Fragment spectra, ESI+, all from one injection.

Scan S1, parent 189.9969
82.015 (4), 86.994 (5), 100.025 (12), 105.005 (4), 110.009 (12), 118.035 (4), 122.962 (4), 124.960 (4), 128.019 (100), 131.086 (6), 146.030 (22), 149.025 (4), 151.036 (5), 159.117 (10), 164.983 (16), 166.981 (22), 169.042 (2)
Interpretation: No confident match or formula. tR 2.6 min.

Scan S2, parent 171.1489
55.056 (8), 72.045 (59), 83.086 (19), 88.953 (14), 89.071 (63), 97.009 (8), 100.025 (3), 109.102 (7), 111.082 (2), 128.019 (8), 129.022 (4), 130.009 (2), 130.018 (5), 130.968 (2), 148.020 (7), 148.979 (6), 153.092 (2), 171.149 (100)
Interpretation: C9H19N2O+; most likely C9H18N2O as [M+H]+. No structure assigned. (p = 0.90). tR 2.6 min.
Ranked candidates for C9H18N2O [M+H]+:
3-Cyclohexyl-1,1-dimethylurea, CN(C)C(=O)NC1CCCCC1 (49%)
something else (51%)
Assigned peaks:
m/z 171.149 C9H19N2O+ precursor
m/z 109.102 C8H13+ (CH6N2O lost)
m/z 89.071 C3H9N2O+ (C6H10 lost)
m/z 83.086 C6H11+ (C3H8N2O lost)
m/z 72.045 C3H6NO+ (C6H13N lost)
m/z 55.056 C4H7+

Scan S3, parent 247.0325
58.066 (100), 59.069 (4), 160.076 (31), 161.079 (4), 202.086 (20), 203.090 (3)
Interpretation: Unknown. tR 2.9 min.

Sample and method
Species named by the depositors: Law enforcement seizures, Powder
Study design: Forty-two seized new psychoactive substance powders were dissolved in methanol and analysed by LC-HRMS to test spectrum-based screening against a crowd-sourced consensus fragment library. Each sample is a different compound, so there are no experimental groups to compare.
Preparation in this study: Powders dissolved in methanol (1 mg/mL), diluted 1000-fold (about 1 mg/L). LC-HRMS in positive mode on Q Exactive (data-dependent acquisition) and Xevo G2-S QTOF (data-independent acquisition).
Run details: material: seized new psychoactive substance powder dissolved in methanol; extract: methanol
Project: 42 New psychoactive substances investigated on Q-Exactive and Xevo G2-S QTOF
Tags: new psychoactive substances, NPS, data dependent acquisition, data independent acquisition
Accession: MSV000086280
